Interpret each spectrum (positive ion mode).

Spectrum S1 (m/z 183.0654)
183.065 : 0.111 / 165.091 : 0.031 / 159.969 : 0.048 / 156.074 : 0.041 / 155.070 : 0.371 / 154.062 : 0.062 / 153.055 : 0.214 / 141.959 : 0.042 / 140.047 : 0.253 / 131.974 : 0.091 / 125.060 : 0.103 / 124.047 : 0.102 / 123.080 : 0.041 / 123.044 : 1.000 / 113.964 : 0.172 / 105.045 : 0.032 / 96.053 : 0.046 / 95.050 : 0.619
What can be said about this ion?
C9H11O4+; most likely C9H10O4 as [M+H]+. No structure assigned. (p = 0.98). RT 2.3 min.
Peak assignments: 95.050 = C6H7O+ (C3H4O3 lost); 123.044 = C7H7O2+ (C2H4O2 lost); 125.060 = C7H9O2+ (C2H2O2 lost); 140.047 = C7H8O3+•; 153.055 = C8H9O3+ (CH2O lost); 155.070 = C8H11O3+ (CO lost); 183.065 = C9H11O4+ (precursor)
Ranked candidates for C9H10O4 [M+H]+: Syringaldehyde, COc1cc(C=O)cc(OC)c1O: 0.29; 5-hydroxy-2,4-dimethoxybenzaldehyde, COc1cc(OC)c(C=O)cc1O: 0.03; 4-hydroxy-2,5-dimethoxybenzaldehyde, COc1cc(C=O)c(OC)cc1O: 0.03; other: 0.65

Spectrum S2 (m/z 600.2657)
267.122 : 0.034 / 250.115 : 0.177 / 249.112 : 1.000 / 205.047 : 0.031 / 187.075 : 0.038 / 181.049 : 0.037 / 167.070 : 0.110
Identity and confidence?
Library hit: Lyoniresinol 9'-glucoside; C28H38O13; [M+NH4]+; COc1cc(C2c3c(cc(OC)c(O)c3OC)CC(CO)C2COC2OC(CO)C(O)C(O)C2O)cc(OC)c1O. The spectrum does not separate it from COc1cc(C2c3cc(OC)c(OC4OC(CO)C(O)C(O)C4O)c(OC)c3CC(CO)C2CO)cc(OC)c1O. RT 2.4 min.
Peak assignments: 167.070 = C9H11O3+; 187.075 = C12H11O2+; 249.112 = C14H17O4+; 267.122 = C14H19O5+

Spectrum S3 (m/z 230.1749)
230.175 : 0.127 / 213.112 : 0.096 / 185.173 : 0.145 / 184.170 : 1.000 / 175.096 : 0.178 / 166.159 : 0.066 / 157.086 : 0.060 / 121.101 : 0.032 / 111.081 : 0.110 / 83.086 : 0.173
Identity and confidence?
C12H24NO3+; most likely C12H23NO3 as [M+H]+. No structure assigned. Class: Carboxylic acids and derivatives. (p = 0.98). RT 2.3 min.
Peak assignments: 83.086 = C6H11+; 111.081 = C7H11O+; 157.086 = C8H13O3+ (C4H11N lost); 166.159 = C11H20N+ (CH2O2 + H2O lost); 184.170 = C11H22NO+ (CH2O2 lost); 230.175 = C12H24NO3+ (precursor)

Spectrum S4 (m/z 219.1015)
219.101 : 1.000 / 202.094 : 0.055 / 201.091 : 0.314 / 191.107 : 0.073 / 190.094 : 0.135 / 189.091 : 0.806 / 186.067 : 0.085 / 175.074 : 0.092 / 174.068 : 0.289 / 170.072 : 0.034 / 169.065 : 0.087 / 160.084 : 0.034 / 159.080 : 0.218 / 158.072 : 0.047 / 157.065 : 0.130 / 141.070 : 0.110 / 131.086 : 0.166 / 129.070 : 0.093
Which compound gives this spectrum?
The ion is C13H15O3+. (p = 1.00). RT 2.4 min.
Peak assignments: 129.070 = C10H9+ (C3H6O3 lost); 131.086 = C10H11+ (C3H4O3 lost); 141.070 = C11H9+ (C2H6O3 lost); 157.065 = C11H9O+ (C2H6O2 lost); 159.080 = C11H11O+ (C2H4O2 lost); 169.065 = C12H9O+ (CH6O2 lost); 174.068 = C11H10O2+•; 186.067 = C12H10O2+•; 189.091 = C12H13O2+ (CH2O lost); 191.107 = C12H15O2+ (CO lost); 201.091 = C13H13O2+ (H2O lost); 219.101 = C13H15O3+ (precursor)

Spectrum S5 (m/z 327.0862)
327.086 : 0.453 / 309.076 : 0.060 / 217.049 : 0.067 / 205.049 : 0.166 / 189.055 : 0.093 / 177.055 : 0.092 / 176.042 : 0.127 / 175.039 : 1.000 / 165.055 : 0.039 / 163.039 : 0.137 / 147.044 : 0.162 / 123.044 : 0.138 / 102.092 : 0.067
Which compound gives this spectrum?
The ion is C18H15O6+. Class: Flavonoids. (p = 1.00). RT 2.3 min.
Peak assignments: 123.044 = C7H7O2+; 147.044 = C9H7O2+; 163.039 = C9H7O3+; 175.039 = C10H7O3+; 177.055 = C10H9O3+; 189.055 = C11H9O3+; 205.049 = C11H9O4+; 217.049 = C12H9O4+; 309.076 = C18H13O5+ (H2O lost); 327.086 = C18H15O6+ (precursor)

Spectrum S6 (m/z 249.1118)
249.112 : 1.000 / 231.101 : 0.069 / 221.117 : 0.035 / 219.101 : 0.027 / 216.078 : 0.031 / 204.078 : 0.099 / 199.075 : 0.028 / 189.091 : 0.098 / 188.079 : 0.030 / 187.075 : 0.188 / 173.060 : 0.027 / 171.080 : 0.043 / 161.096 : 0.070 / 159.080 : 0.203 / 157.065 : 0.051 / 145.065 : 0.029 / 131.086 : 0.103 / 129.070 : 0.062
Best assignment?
The ion is C14H17O4+. (p = 1.00). RT 2.5 min.
Peak assignments: 129.070 = C10H9+; 131.086 = C10H11+; 145.065 = C10H9O+; 157.065 = C11H9O+ (C3H8O3 lost); 159.080 = C11H11O+ (C3H6O3 lost); 161.096 = C11H13O+ (C3H4O3 lost); 171.080 = C12H11O+ (C2H6O3 lost); 173.060 = C11H9O2+ (C3H8O2 lost); 187.075 = C12H11O2+ (C2H6O2 lost); 189.091 = C12H13O2+ (C2H4O2 lost); 199.075 = C13H11O2+ (CH6O2 lost); 204.078 = C12H12O3+•; 216.078 = C13H12O3+•; 219.101 = C13H15O3+ (CH2O lost); 221.117 = C13H17O3+ (CO lost); 231.101 = C14H15O3+ (H2O lost); 249.112 = C14H17O4+ (precursor)

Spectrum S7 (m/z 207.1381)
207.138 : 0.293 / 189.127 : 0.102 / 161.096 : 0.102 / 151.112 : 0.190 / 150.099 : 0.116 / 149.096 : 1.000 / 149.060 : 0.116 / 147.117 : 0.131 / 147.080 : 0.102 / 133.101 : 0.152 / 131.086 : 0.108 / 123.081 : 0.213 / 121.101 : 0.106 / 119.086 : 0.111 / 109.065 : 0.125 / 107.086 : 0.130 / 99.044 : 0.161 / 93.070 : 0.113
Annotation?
The ion is C13H19O2+. (p = 1.00). RT 2.4 min.
Peak assignments: 93.070 = C7H9+; 99.044 = C5H7O2+; 107.086 = C8H11+; 109.065 = C7H9O+ (C6H10O lost); 119.086 = C9H11+ (C4H8O2 lost); 121.101 = C9H13+ (C4H6O2 lost); 123.081 = C8H11O+ (C5H8O lost); 131.086 = C10H11+ (C3H8O2 lost); 133.101 = C10H13+ (C3H6O2 lost); 147.080 = C10H11O+ (C3H8O lost); 147.117 = C11H15+ (C2H4O2 lost); 149.060 = C9H9O2+ (C4H10 lost); 149.096 = C10H13O+ (C3H6O lost); 151.112 = C10H15O+ (C3H4O lost); 161.096 = C11H13O+ (C2H6O lost); 189.127 = C13H17O+ (H2O lost); 207.138 = C13H19O2+ (precursor)

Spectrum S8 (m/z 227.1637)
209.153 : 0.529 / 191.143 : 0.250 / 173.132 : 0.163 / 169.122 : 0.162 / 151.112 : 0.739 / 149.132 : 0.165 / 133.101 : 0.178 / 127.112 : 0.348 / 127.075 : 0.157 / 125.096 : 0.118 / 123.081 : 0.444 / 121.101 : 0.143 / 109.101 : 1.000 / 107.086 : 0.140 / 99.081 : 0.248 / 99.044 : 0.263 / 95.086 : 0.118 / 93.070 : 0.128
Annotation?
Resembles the [M+H]+ spectrum of 7-methylidene-10-oxo-4-propan-2-ylundec-5-enoic acid (C=C(C=CC(CCC(=O)O)C(C)C)CCC(C)=O, m/z 253.1798); the precursor differs by -C2H2. So [M+H]+ of C13H22O3. The scaffold is a hypothesis. RT 2.5 min.
Peak assignments: 93.070 = C7H9+; 95.086 = C7H11+; 99.044 = C5H7O2+; 107.086 = C8H11+; 109.101 = C8H13+; 121.101 = C9H13+; 123.081 = C8H11O+; 127.075 = C7H11O2+; 127.112 = C8H15O+; 133.101 = C10H13+ (C3H10O3 lost); 149.132 = C11H17+ (C2H6O3 lost); 151.112 = C10H15O+ (C3H8O2 lost); 169.122 = C10H17O2+ (C3H6O lost); 173.132 = C13H17+ (3 H2O lost); 191.143 = C13H19O+ (2 H2O lost); 209.153 = C13H21O2+ (H2O lost)

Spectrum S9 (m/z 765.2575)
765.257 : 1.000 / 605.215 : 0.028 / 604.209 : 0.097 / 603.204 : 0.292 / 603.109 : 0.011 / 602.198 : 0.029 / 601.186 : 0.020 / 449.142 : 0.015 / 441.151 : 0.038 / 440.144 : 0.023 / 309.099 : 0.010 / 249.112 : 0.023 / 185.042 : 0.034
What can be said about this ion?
[M+Na]+, C34H46O18, COc1cc(C2OCC3C(c4cc(OC)c(OC5OC(CO)C(O)C(O)C5O)c(OC)c4)OCC23)cc(OC)c1OC1OC(CO)C(O)C(O)C1O, Eleutheroside E [level 2] No standard was run, so an isomer is possible. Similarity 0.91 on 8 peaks. RT 2.3 min.
Peak assignments: 185.042 = C6H10NaO5+; 441.151 = C22H26NaO8+; 449.142 = C20H26NaO10+; 602.198 = C28H35NaO13+•; 603.204 = C28H36NaO13+; 765.257 = C34H46NaO18+ (precursor)

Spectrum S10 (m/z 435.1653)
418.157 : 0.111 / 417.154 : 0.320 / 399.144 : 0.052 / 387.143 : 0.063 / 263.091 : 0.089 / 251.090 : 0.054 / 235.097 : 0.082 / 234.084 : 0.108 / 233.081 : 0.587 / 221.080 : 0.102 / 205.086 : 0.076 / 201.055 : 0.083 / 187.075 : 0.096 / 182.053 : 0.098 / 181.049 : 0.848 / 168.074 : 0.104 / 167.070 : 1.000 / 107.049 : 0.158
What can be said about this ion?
C22H27O9+; most likely C22H26O9 as [M+H]+. No structure assigned. Class: Furanoid lignans. (p = 0.99). RT 2.5 min.
Peak assignments: 107.049 = C7H7O+; 167.070 = C9H11O3+; 181.049 = C9H9O4+; 187.075 = C12H11O2+; 201.055 = C12H9O3+; 205.086 = C12H13O3+; 221.080 = C12H13O4+; 233.081 = C13H13O4+; 235.097 = C13H15O4+; 263.091 = C14H15O5+; 387.143 = C21H23O7+ (CH4O2 lost); 399.144 = C22H23O7+ (2 H2O lost); 417.154 = C22H25O8+ (H2O lost)
Ranked candidates for C22H26O9 [M+H]+: Ciwujiatone, COc1cc(C(=O)C2COC(c3cc(OC)c(O)c(OC)c3)C2CO)cc(OC)c1O: 0.45; COc1cc(C2OCC3C2COC3(O)c2cc(OC)c(O)c(OC)c2)cc(OC)c1O (in silico): 0.03; other: 0.52

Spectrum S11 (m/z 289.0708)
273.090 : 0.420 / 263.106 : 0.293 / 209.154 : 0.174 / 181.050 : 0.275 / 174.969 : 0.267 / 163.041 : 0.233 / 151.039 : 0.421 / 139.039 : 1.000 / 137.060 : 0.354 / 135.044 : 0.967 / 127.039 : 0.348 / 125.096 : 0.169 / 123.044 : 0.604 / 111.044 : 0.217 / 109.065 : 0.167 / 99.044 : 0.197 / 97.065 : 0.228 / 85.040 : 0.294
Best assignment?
The ion is C15H13O6+. (p = 1.00). RT 2.4 min.
Peak assignments: 99.044 = C5H7O2+; 109.065 = C7H9O+; 111.044 = C6H7O2+; 123.044 = C7H7O2+; 127.039 = C6H7O3+; 135.044 = C8H7O2+; 137.060 = C8H9O2+; 139.039 = C7H7O3+; 151.039 = C8H7O3+; 181.050 = C9H9O4+
Ranked candidates: Epigallocatechin, Oc1cc(O)c2c(c1)OC(c1cc(O)c(O)c(O)c1)C(O)C2 as [M+H-H2O]+: 0.10; O=C1c2cc(O)cc(O)c2OCC1c1ccc(O)c(O)c1 as [M+H]+: 0.09; O=C1C=CC(C2Oc3cc(O)cc(O)c3CC2O)=CC1=O as [M+H]+: 0.09; O=C1c2ccc(O)cc2OCC1c1cc(O)c(O)cc1O as [M+H]+: 0.05; other: 0.67

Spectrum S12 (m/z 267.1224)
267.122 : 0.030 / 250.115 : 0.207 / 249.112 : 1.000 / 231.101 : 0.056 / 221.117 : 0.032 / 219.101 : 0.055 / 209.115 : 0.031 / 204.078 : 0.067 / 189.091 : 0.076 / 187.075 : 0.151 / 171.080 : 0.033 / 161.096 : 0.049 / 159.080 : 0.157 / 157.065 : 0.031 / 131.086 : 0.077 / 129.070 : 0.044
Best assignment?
C14H19O5+; most likely C14H18O5 as [M+H]+. No structure assigned. (p = 0.95). RT 2.3 min.
Peak assignments: 129.070 = C10H9+; 131.086 = C10H11+; 159.080 = C11H11O+; 161.096 = C11H13O+; 187.075 = C12H11O2+ (C2H8O3 lost); 189.091 = C12H13O2+ (C2H6O3 lost); 219.101 = C13H15O3+ (CH4O2 lost); 231.101 = C14H15O3+ (2 H2O lost); 249.112 = C14H17O4+ (H2O lost); 267.122 = C14H19O5+ (precursor)

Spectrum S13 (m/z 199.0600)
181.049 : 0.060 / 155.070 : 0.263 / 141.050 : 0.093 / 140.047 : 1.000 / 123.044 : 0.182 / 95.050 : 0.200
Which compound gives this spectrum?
[M+H]+ of Syringic acid (C9H10O5); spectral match. COc1cc(C(=O)O)cc(OC)c1O. RT 2.5 min.
Peak assignments: 95.050 = C6H7O+; 123.044 = C7H7O2+ (C2H4O3 lost); 140.047 = C7H8O3+•; 155.070 = C8H11O3+ (CO2 lost); 181.049 = C9H9O4+ (H2O lost)

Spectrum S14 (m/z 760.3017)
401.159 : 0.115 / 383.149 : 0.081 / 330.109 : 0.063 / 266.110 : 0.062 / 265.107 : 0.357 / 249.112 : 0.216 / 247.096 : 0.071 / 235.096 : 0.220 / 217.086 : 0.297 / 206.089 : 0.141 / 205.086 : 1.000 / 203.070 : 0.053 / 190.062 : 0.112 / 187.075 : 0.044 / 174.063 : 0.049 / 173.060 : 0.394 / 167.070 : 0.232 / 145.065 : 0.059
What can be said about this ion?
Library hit: Eleutheroside E; C34H46O18; [M+NH4]+; O(c1c(OC)cc(C2OCC3C(c4cc(OC)c(OC5OC(CO)C(O)C(O)C5O)c(OC)c4)OCC23)cc1OC)C1OC(CO)C(O)C(O)C1O. Regioisomers cannot be ruled out by MS2. RT 2.3 min.
Peak assignments: 145.065 = C10H9O+; 167.070 = C9H11O3+; 173.060 = C11H9O2+; 187.075 = C12H11O2+; 190.062 = C11H10O3+•; 203.070 = C12H11O3+; 205.086 = C12H13O3+; 217.086 = C13H13O3+; 235.096 = C13H15O4+; 247.096 = C14H15O4+; 265.107 = C14H17O5+; 383.149 = C22H23O6+; 401.159 = C22H25O7+

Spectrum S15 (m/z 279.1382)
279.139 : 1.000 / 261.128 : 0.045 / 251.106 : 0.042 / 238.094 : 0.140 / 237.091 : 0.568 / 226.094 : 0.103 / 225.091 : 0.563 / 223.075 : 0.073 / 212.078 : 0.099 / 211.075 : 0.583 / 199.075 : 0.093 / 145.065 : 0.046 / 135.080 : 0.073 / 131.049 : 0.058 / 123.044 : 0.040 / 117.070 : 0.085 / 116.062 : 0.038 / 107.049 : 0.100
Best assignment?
The ion is C19H19O2+. (p = 0.99). RT 2.4 min.
Peak assignments: 107.049 = C7H7O+; 117.070 = C9H9+; 123.044 = C7H7O2+; 131.049 = C9H7O+; 135.080 = C9H11O+; 145.065 = C10H9O+; 199.075 = C13H11O2+ (C6H8 lost); 211.075 = C14H11O2+ (C5H8 lost); 223.075 = C15H11O2+ (C4H8 lost); 225.091 = C15H13O2+ (C4H6 lost); 237.091 = C16H13O2+ (C3H6 lost); 251.106 = C17H15O2+ (C2H4 lost); 261.128 = C19H17O+ (H2O lost); 279.139 = C19H19O2+ (precursor)

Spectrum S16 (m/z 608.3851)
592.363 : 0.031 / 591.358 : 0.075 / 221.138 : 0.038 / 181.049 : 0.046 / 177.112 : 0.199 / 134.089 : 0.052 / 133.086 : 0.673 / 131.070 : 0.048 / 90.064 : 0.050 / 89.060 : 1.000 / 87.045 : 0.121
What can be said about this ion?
Formula C26H54O14, ion [M+NH4]+. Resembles HO-PEG13-OH (OCCOCCOCCOCCOCCOCCOCCOCCOCCOCCOCCOCCOCCO) but not peak for peak; possibly an isomer. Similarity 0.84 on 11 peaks. RT 2.5 min.
Peak assignments: 87.045 = C4H7O2+; 89.060 = C4H9O2+; 133.086 = C6H13O3+; 177.112 = C8H17O4+; 221.138 = C10H21O5+

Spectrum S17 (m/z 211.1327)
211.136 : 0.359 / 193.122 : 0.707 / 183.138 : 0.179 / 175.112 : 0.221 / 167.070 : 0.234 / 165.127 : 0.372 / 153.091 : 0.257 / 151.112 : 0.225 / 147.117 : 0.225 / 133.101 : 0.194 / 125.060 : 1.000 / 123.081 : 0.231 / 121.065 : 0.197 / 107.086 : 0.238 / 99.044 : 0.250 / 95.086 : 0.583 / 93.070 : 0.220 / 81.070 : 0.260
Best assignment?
The ion is C12H19O3+. (p = 1.00). RT 2.5 min.
Peak assignments: 81.070 = C6H9+; 93.070 = C7H9+; 95.086 = C7H11+; 99.044 = C5H7O2+; 107.086 = C8H11+; 121.065 = C8H9O+ (C4H10O2 lost); 123.081 = C8H11O+ (C4H8O2 lost); 125.060 = C7H9O2+ (C5H10O lost); 133.101 = C10H13+ (C2H6O3 lost); 147.117 = C11H15+ (CH2O2 + H2O lost); 151.112 = C10H15O+ (C2H4O2 lost); 153.091 = C9H13O2+ (C3H6O lost); 165.127 = C11H17O+ (CH2O2 lost); 167.070 = C9H11O3+ (C3H8 lost); 175.112 = C12H15O+ (2 H2O lost); 183.138 = C11H19O2+ (CO lost); 193.122 = C12H17O2+ (H2O lost)
Ranked candidates for C12H18O3 [M+H]+: Pestatheranone A, CCCC(=O)CCCC1=C(C)C(=O)OC1: 0.16; other: 0.84

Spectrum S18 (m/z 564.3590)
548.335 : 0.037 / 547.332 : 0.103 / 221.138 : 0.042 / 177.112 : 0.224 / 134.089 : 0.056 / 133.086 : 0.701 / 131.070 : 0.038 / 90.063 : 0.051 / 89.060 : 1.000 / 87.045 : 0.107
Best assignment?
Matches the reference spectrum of dodecaethylene glycol. Formula C24H50O13, ion [M+NH4]+, structure C(COCCOCCOCCOCCOCCOCCOCCO)OCCOCCOCCOCCO. RT 2.4 min.
Peak assignments: 87.045 = C4H7O2+; 89.060 = C4H9O2+; 131.070 = C6H11O3+; 133.086 = C6H13O3+; 177.112 = C8H17O4+; 221.138 = C10H21O5+; 547.332 = C24H51O13+ (NH3 lost)

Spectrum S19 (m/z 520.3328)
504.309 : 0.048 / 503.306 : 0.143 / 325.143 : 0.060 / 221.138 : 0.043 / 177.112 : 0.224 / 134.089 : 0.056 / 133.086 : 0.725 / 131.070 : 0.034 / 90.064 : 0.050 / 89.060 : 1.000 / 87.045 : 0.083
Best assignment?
undecaethylene glycol, C22H46O12, [M+NH4]+, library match (level 2). SMILES OCCOCCOCCOCCOCCOCCOCCOCCOCCOCCOCCO. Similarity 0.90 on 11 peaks. RT 2.3 min.
Peak assignments: 87.045 = C4H7O2+; 89.060 = C4H9O2+; 131.070 = C6H11O3+; 133.086 = C6H13O3+; 177.112 = C8H17O4+; 221.138 = C10H21O5+; 503.306 = C22H47O12+ (NH3 lost)

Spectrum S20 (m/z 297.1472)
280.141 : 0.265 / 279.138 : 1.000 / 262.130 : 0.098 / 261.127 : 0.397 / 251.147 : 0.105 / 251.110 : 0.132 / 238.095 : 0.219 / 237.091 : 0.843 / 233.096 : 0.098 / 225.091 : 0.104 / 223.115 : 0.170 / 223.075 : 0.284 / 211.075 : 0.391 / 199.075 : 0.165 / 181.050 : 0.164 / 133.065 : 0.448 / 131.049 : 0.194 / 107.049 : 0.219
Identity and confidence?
C19H21O3+; most likely C19H20O3 as [M+H]+. No structure assigned. (p = 0.96). RT 2.5 min.
Peak assignments: 107.049 = C7H7O+; 131.049 = C9H7O+; 133.065 = C9H9O+; 199.075 = C13H11O2+ (C6H10O lost); 211.075 = C14H11O2+ (C5H10O lost); 223.075 = C15H11O2+ (C4H10O lost); 225.091 = C15H13O2+ (C4H8O lost); 233.096 = C17H13O+ (C2H8O2 lost); 237.091 = C16H13O2+ (C3H8O lost); 261.127 = C19H17O+ (2 H2O lost); 279.138 = C19H19O2+ (H2O lost)

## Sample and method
Listed for the study as a whole: Homo sapiens, environmental samples
MS platform: Orbitrap (Q-Exactive)
Preparation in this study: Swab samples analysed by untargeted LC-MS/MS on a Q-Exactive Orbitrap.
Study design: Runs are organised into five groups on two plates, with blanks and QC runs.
Material: swab
MassIVE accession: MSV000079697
